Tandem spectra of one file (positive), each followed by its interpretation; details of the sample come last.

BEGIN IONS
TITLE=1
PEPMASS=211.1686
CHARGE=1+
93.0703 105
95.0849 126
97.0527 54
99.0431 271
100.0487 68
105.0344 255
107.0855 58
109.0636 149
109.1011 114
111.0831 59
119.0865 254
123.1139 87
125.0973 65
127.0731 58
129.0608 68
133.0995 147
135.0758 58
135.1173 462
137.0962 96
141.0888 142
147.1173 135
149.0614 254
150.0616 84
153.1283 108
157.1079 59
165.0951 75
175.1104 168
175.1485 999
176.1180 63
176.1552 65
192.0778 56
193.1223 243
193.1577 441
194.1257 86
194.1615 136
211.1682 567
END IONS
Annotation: Ion formula C13H23O2+; adduct and structure open. Eluted at 236 s.
Peak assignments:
- 93.0703: C7H9+ (C6H14O2 lost)
- 95.0849: C7H11+ (C6H12O2 lost)
- 99.0431: C5H7O2+ (C8H16 lost)
- 107.0855: C8H11+ (C5H12O2 lost)
- 109.0636: C7H9O+ (C6H14O lost)
- 109.1011: C8H13+ (C5H10O2 lost)
- 125.0973: C8H13O+ (C5H10O lost)
- 133.0995: C10H13+ (C3H10O2 lost)
- 135.1173: C10H15+ (C3H8O2 lost)
- 137.0962: C9H13O+ (C4H10O lost)
- 147.1173: C11H15+ (C2H8O2 lost)
- 153.1283: C10H17O+ (C3H6O lost)
- 175.1485: C13H19+ (2 H2O lost)
- 193.1577: C13H21O+ (H2O lost)
- 211.1682: C13H23O2+ (precursor)

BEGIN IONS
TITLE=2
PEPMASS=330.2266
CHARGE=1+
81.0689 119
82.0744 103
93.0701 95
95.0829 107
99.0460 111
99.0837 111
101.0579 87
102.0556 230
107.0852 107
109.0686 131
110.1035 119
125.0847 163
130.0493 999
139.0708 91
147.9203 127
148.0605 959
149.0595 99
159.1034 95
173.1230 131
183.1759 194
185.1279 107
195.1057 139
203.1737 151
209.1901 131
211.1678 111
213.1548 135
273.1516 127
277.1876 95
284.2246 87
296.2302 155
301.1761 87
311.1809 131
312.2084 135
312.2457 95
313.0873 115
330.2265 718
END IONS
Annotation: Ion formula C17H32NO5+; adduct and structure open. Likely class: Carboxylic acids and derivatives. Eluted at 312 s.
Peak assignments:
- 81.0689: C6H9+
- 93.0701: C7H9+
- 99.0460: C5H7O2+
- 101.0579: C5H9O2+
- 102.0556: C4H8NO2+
- 107.0852: C8H11+
- 130.0493: C5H8NO3+
- 148.0605: C5H10NO4+ (C12H22O lost)
- 149.0595: C9H9O2+ (C8H23NO3 lost)
- 159.1034: C8H15O3+ (C9H17NO2 lost)
- 183.1759: C12H23O+ (C5H9NO4 lost)
- 209.1901: C14H25O+ (C3H7NO4 lost)
- 211.1678: C13H23O2+ (C4H9NO3 lost)
- 284.2246: C16H30NO3+ (CH2O2 lost)
- 330.2265: C17H32NO5+ (precursor)
Chance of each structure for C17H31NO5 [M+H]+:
- 13% glutamate dodecanoic acid, CCCCCCCCCCCC(=O)NC(CCC(=O)O)C(=O)O
- 87% other

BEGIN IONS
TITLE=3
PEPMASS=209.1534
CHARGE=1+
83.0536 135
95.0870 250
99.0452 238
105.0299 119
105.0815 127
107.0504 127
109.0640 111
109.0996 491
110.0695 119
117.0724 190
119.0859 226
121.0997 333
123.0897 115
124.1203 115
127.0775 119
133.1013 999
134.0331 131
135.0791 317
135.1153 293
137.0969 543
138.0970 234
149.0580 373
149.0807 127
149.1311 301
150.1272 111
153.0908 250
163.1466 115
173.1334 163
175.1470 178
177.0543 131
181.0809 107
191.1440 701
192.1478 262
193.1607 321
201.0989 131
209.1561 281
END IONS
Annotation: Ion formula C13H21O2+; adduct and structure open. Eluted at 215 s.
Peak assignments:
- 95.0870: C7H11+ (C6H10O2 lost)
- 99.0452: C5H7O2+ (C8H14 lost)
- 107.0504: C7H7O+ (C6H14O lost)
- 109.0640: C7H9O+ (C6H12O lost)
- 109.0996: C8H13+ (C5H8O2 lost)
- 119.0859: C9H11+ (C4H10O2 lost)
- 121.0997: C9H13+ (C4H8O2 lost)
- 133.1013: C10H13+ (C3H8O2 lost)
- 135.0791: C9H11O+ (C4H10O lost)
- 135.1153: C10H15+ (C3H6O2 lost)
- 137.0969: C9H13O+ (C4H8O lost)
- 149.1311: C11H17+ (C2H4O2 lost)
- 153.0908: C9H13O2+ (C4H8 lost)
- 163.1466: C12H19+ (CH2O2 lost)
- 173.1334: C13H17+ (2 H2O lost)
- 191.1440: C13H19O+ (H2O lost)
- 209.1561: C13H21O2+ (precursor)

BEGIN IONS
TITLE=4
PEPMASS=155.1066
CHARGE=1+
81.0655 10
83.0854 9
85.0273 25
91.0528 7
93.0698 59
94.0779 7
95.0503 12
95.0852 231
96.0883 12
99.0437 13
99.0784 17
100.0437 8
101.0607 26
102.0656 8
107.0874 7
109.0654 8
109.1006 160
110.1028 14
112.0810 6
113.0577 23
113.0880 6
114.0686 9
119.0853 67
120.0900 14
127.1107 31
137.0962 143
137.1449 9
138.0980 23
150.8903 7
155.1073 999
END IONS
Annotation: Ion formula C9H15O2+; adduct and structure open. Eluted at 213 s.
Peak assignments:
- 85.0273: C4H5O2+ (C5H10 lost)
- 93.0698: C7H9+ (C2H6O2 lost)
- 95.0503: C6H7O+ (C3H8O lost)
- 95.0852: C7H11+ (C2H4O2 lost)
- 99.0437: C5H7O2+ (C4H8 lost)
- 101.0607: C5H9O2+ (C4H6 lost)
- 109.1006: C8H13+ (CH2O2 lost)
- 119.0853: C9H11+ (2 H2O lost)
- 127.1107: C8H15O+ (CO lost)
- 137.0962: C9H13O+ (H2O lost)
- 155.1073: C9H15O2+ (precursor)

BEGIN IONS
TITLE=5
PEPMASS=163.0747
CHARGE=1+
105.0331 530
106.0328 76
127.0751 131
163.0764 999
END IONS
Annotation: Ion formula C10H11O2+; adduct and structure open. Eluted at 237 s.
Peak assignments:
- 105.0331: C7H5O+ (C3H6O lost)
- 163.0764: C10H11O2+ (precursor)
Chance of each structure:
- 22% Benzoylacetone, CC(=O)CC(=O)c1ccccc1 as [M+H]+
- 20% Allyl benzoate, C=CCOC(=O)c1ccccc1 as [M+H]+
- 5% 3-hydroxypropyl benzoate, O=C(OCCCO)c1ccccc1 as [M+H-H2O]+
- 53% other

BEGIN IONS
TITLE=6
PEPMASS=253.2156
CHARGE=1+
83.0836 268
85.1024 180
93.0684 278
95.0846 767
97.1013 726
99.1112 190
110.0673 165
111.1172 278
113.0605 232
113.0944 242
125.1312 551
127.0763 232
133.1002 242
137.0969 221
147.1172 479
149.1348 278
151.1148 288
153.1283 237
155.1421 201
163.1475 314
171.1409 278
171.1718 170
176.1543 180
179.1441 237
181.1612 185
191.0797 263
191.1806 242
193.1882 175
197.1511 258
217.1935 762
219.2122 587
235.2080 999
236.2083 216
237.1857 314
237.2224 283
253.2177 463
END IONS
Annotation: Ion formula C16H29O2+; adduct and structure open. Eluted at 348 s.
Peak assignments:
- 85.1024: C6H13+ (C10H16O2 lost)
- 93.0684: C7H9+ (C9H20O2 lost)
- 95.0846: C7H11+ (C9H18O2 lost)
- 97.1013: C7H13+ (C9H16O2 lost)
- 111.1172: C8H15+ (C8H14O2 lost)
- 113.0605: C6H9O2+ (C10H20 lost)
- 113.0944: C7H13O+ (C9H16O lost)
- 125.1312: C9H17+ (C7H12O2 lost)
- 127.0763: C7H11O2+ (C9H18 lost)
- 133.1002: C10H13+ (C6H16O2 lost)
- 137.0969: C9H13O+ (C7H16O lost)
- 153.1283: C10H17O+ (C6H12O lost)
- 155.1421: C10H19O+ (C6H10O lost)
- 163.1475: C12H19+ (C4H10O2 lost)
- 179.1441: C12H19O+ (C4H10O lost)
- 191.1806: C14H23+ (C2H6O2 lost)
- 217.1935: C16H25+ (2 H2O lost)
- 235.2080: C16H27O+ (H2O lost)
- 237.1857: C15H25O2+ (CH4 lost)
- 253.2177: C16H29O2+ (precursor)

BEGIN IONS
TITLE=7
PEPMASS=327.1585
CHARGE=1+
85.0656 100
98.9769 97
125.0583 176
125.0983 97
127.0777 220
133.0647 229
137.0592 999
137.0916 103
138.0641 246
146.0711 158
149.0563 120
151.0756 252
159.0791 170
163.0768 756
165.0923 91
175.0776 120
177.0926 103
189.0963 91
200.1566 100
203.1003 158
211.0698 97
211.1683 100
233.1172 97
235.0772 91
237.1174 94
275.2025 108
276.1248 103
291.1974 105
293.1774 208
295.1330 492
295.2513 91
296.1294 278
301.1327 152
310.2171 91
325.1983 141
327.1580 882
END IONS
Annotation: Ion formula C20H23O4+; adduct and structure open. Eluted at 179 s.
Peak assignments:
- 85.0656: C5H9O+
- 125.0583: C7H9O2+
- 133.0647: C9H9O+ (C11H14O3 lost)
- 137.0592: C8H9O2+ (C12H14O2 lost)
- 151.0756: C9H11O2+ (C11H12O2 lost)
- 159.0791: C11H11O+ (C9H12O3 lost)
- 163.0768: C10H11O2+ (C10H12O2 lost)
- 165.0923: C10H13O2+ (C10H10O2 lost)
- 177.0926: C11H13O2+ (C9H10O2 lost)
- 233.1172: C14H17O3+ (C6H6O lost)
- 295.1330: C19H19O3+ (CH4O lost)
- 327.1580: C20H23O4+ (precursor)
Chance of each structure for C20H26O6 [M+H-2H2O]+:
- 21% Secoisolariciresinol, COc1cc(CC(CO)C(CO)Cc2ccc(O)c(OC)c2)ccc1O
- 79% other

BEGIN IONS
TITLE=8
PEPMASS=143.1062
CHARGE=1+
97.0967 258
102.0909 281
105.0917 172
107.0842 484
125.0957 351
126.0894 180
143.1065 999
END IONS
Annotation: Ion C8H15O2+, likely [M+H]+ of C8H14O2; structure open. Eluted at 204 s.
Peak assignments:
- 105.0917: C5H13O2+ (C3H2 lost)
- 107.0842: C8H11+ (2 H2O lost)
- 125.0957: C8H13O+ (H2O lost)
- 143.1065: C8H15O2+ (precursor)
Chance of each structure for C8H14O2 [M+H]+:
- 27% gamma-Octanolactone, CCCCC1CCC(=O)O1
- 3% Cyclohexylacetic acid, O=C(O)CC1CCCCC1
- 70% other

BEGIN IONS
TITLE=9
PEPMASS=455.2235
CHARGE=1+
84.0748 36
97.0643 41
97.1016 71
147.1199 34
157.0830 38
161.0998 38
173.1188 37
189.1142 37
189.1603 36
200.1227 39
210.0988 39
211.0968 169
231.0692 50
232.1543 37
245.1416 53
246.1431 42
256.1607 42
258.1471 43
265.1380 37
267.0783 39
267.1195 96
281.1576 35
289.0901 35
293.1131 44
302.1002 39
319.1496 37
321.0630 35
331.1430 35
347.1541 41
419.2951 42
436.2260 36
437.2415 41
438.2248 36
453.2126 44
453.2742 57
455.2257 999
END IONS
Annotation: Tentative composition C21H36NaO9+. Eluted at 258 s.
Peak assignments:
- 97.1016: C7H13+
- 157.0830: C6H14NaO3+
- 173.1188: C9H17O3+
- 189.1142: C9H17O4+
- 211.0968: C11H15O4+
- 231.0692: C6H15O9+
- 265.1380: C13H22NaO4+ (C8H14O5 lost)
- 267.1195: C12H20NaO5+ (C9H16O4 lost)
- 281.1576: C12H25O7+ (C9H11NaO2 lost)
- 319.1496: C16H24NaO5+ (C5H12O4 lost)
- 455.2257: C21H36NaO9+ (precursor)

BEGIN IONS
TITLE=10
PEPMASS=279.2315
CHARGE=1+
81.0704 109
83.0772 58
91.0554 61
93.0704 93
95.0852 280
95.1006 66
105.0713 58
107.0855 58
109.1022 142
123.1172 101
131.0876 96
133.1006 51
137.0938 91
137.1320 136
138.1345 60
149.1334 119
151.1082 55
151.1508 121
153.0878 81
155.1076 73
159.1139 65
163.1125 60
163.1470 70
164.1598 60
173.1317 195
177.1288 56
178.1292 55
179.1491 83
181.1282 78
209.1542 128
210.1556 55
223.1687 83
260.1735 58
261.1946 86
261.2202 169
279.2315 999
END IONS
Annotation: Ion formula C18H31O2+; adduct and structure open. Eluted at 355 s.
Peak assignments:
- 81.0704: C6H9+ (C12H22O2 lost)
- 91.0554: C7H7+ (C11H24O2 lost)
- 93.0704: C7H9+ (C11H22O2 lost)
- 95.0852: C7H11+ (C11H20O2 lost)
- 105.0713: C8H9+ (C10H22O2 lost)
- 107.0855: C8H11+ (C10H20O2 lost)
- 109.1022: C8H13+ (C10H18O2 lost)
- 123.1172: C9H15+ (C9H16O2 lost)
- 133.1006: C10H13+ (C8H18O2 lost)
- 137.1320: C10H17+ (C8H14O2 lost)
- 149.1334: C11H17+ (C7H14O2 lost)
- 155.1076: C9H15O2+ (C9H16 lost)
- 163.1125: C11H15O+ (C7H16O lost)
- 163.1470: C12H19+ (C6H12O2 lost)
- 177.1288: C12H17O+ (C6H14O lost)
- 209.1542: C13H21O2+ (C5H10 lost)
- 223.1687: C14H23O2+ (C4H8 lost)
- 261.2202: C18H29O+ (H2O lost)
- 279.2315: C18H31O2+ (precursor)

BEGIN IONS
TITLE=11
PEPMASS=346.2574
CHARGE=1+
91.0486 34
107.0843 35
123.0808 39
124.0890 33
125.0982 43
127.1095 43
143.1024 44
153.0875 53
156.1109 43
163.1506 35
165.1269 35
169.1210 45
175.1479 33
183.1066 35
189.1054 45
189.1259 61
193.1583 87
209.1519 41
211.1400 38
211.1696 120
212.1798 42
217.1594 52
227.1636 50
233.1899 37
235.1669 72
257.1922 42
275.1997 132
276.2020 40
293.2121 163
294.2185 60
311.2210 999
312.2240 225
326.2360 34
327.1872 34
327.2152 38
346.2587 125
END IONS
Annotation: Ion C18H36NO5+, likely [M+NH4]+ of C18H32O5; structure open. Eluted at 229 s.
Peak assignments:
- 169.1210: C10H17O2+ (C8H19NO3 lost)
- 189.1259: C13H17O+ (C5H19NO4 lost)
- 211.1696: C13H23O2+ (C5H13NO3 lost)
- 217.1594: C15H21O+ (C3H15NO4 lost)
- 227.1636: C13H23O3+ (C5H13NO2 lost)
- 235.1669: C15H23O2+ (C3H13NO3 lost)
- 257.1922: C18H25O+ (H11NO4 lost)
- 275.1997: C18H27O2+ (H9NO3 lost)
- 293.2121: C18H29O3+ (2 H2O + NH3 lost)
- 311.2210: C18H31O4+ (H2O + NH3 lost)
- 346.2587: C18H36NO5+ (precursor)

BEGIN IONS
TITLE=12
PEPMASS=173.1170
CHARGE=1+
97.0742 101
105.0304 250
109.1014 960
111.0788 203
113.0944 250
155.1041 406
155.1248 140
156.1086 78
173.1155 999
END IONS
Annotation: Ion formula C9H17O3+; adduct and structure open. Eluted at 201 s.
Peak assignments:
- 109.1014: C8H13+ (CH2O2 + H2O lost)
- 111.0788: C7H11O+ (C2H6O2 lost)
- 113.0944: C7H13O+ (C2H4O2 lost)
- 173.1155: C9H17O3+ (precursor)
Chance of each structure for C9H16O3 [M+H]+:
- 11% CC(O)C1OC2(C)CCCC1O2
- 4% Hexacyclonate, O=C(O)CC1(CO)CCCCC1
- 3% 2-(2,2,4-trimethyloxolan-3-yl)acetic acid, CC1COC(C)(C)C1CC(=O)O
- 82% other

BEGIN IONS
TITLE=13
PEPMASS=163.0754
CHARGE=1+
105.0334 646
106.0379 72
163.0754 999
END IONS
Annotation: Ion formula C10H11O2+; adduct and structure open. Eluted at 355 s.
Peak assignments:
- 105.0334: C7H5O+ (C3H6O lost)
- 163.0754: C10H11O2+ (precursor)
Chance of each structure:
- 37% Allyl benzoate, C=CCOC(=O)c1ccccc1 as [M+H]+
- 11% Benzoylacetone, CC(=O)CC(=O)c1ccccc1 as [M+H]+
- 6% 3-hydroxypropyl benzoate, O=C(OCCCO)c1ccccc1 as [M+H-H2O]+
- 46% other

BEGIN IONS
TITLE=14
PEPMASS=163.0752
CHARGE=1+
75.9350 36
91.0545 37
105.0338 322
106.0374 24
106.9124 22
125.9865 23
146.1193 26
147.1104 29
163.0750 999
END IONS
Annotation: Ion C10H11O2+, likely [M+H]+ of C10H10O2; structure open. Eluted at 357 s.
Peak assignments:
- 91.0545: C7H7+ (C3H4O2 lost)
- 105.0338: C7H5O+ (C3H6O lost)
- 163.0750: C10H11O2+ (precursor)
Chance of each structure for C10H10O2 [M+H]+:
- 30% Benzoylacetone, CC(=O)CC(=O)c1ccccc1
- 13% Allyl benzoate, C=CCOC(=O)c1ccccc1
- 10% 1-ethyl-3-phenyl-2,4-dioxabicyclo[1.1.0]butane, CCC12OC1(c1ccccc1)O2
- 47% other

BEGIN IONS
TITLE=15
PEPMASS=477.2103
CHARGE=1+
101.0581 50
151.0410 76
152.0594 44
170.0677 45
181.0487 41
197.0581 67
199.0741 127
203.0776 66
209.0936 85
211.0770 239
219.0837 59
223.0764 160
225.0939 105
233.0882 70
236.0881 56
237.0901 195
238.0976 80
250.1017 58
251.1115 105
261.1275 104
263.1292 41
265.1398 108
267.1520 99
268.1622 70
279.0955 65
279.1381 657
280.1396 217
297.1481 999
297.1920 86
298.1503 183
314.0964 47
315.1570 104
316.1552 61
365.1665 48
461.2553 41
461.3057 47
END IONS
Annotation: Ion C25H33O9+, likely [M+H]+ of C25H32O9; structure open. Eluted at 200 s.
Peak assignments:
- 101.0581: C5H9O2+
- 151.0410: C8H7O3+
- 181.0487: C9H9O4+
- 197.0581: C13H9O2+
- 199.0741: C13H11O2+
- 211.0770: C14H11O2+
- 223.0764: C15H11O2+
- 237.0901: C16H13O2+
- 251.1115: C10H19O7+
- 261.1275: C19H17O+
- 263.1292: C15H19O4+
- 279.1381: C19H19O2+ (C6H14O7 lost)
- 297.1481: C19H21O3+ (C6H12O6 lost)
- 315.1570: C19H23O4+ (C6H10O5 lost)

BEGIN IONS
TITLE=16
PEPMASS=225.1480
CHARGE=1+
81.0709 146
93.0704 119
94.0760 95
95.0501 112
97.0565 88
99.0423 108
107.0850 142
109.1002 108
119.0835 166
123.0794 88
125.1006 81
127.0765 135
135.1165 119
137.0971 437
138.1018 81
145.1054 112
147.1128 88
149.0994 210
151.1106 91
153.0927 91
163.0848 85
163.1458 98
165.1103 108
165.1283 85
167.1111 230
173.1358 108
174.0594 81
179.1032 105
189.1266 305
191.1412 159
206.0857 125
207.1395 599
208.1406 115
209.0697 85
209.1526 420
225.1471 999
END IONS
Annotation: Ion formula C13H21O3+; adduct and structure open. Eluted at 190 s.
Peak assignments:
- 81.0709: C6H9+ (C7H12O3 lost)
- 93.0704: C7H9+ (C6H12O3 lost)
- 95.0501: C6H7O+ (C7H14O2 lost)
- 99.0423: C5H7O2+ (C8H14O lost)
- 107.0850: C8H11+ (C5H10O3 lost)
- 109.1002: C8H13+ (C5H8O3 lost)
- 123.0794: C8H11O+ (C5H10O2 lost)
- 127.0765: C7H11O2+ (C6H10O lost)
- 135.1165: C10H15+ (C3H6O3 lost)
- 137.0971: C9H13O+ (C4H8O2 lost)
- 151.1106: C10H15O+ (C3H6O2 lost)
- 153.0927: C9H13O2+ (C4H8O lost)
- 165.1283: C11H17O+ (C2H4O2 lost)
- 189.1266: C13H17O+ (2 H2O lost)
- 207.1395: C13H19O2+ (H2O lost)
- 225.1471: C13H21O3+ (precursor)

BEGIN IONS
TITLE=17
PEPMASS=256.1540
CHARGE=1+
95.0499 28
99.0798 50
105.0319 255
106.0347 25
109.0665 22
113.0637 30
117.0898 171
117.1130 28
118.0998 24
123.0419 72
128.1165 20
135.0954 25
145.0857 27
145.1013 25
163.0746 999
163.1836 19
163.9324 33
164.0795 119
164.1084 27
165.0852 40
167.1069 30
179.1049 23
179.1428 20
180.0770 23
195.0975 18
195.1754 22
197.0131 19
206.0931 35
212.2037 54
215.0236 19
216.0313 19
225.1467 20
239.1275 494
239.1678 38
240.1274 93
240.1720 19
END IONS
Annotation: Ion C13H22NO4+, likely [M+NH4]+ of C13H18O4; structure open. Likely class: Benzene and substituted derivatives. Eluted at 246 s.
Peak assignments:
- 99.0798: C6H11O+ (C7H11NO3 lost)
- 105.0319: C7H5O+ (C6H17NO3 lost)
- 117.0898: C6H13O2+ (C7H9NO2 lost)
- 163.0746: C10H11O2+ (C3H11NO2 lost)
- 239.1275: C13H19O4+ (NH3 lost)
Chance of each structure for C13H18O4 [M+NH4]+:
- 28% 1-(2-hydroxypropoxy)propan-2-yl benzoate, CC(O)COCC(C)OC(=O)c1ccccc1
- 9% 1-(1-hydroxypropan-2-yloxy)propan-2-yl benzoate, CC(CO)OCC(C)OC(=O)c1ccccc1
- 7% 2-(2-hydroxypropoxy)propyl benzoate, CC(O)COC(C)COC(=O)c1ccccc1
- 3% 2-(1-hydroxypropan-2-yloxy)propyl benzoate, CC(CO)OC(C)COC(=O)c1ccccc1
- 53% other

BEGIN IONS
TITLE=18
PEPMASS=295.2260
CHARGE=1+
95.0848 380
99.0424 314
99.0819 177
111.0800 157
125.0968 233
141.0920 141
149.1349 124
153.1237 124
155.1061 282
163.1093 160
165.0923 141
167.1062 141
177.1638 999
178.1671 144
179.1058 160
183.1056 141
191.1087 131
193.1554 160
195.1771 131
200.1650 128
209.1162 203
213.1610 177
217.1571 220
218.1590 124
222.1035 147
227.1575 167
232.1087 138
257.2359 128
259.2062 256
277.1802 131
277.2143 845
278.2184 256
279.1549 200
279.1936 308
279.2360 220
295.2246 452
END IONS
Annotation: Ion formula C18H31O3+; adduct and structure open. Eluted at 282 s.
Peak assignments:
- 95.0848: C7H11+
- 99.0424: C5H7O2+ (C13H24O lost)
- 99.0819: C6H11O+ (C12H20O2 lost)
- 111.0800: C7H11O+ (C11H20O2 lost)
- 125.0968: C8H13O+ (C10H18O2 lost)
- 141.0920: C8H13O2+ (C10H18O lost)
- 155.1061: C9H15O2+ (C9H16O lost)
- 165.0923: C10H13O2+ (C8H18O lost)
- 167.1062: C10H15O2+ (C8H16O lost)
- 177.1638: C13H21+ (C5H10O3 lost)
- 179.1058: C11H15O2+ (C7H16O lost)
- 209.1162: C12H17O3+ (C6H14 lost)
- 217.1571: C15H21O+ (C3H10O2 lost)
- 259.2062: C18H27O+ (2 H2O lost)
- 277.2143: C18H29O2+ (H2O lost)
- 279.1936: C17H27O3+ (CH4 lost)
- 295.2246: C18H31O3+ (precursor)

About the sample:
Source: Homo sapiens
MS platform: maXis
This injection: method: reverse phase C18, positive ESI, Maxis Impact II; time: Week 12; material: skin swab, lower back; clinical group: healthy
Data set: Lululemon clothes study
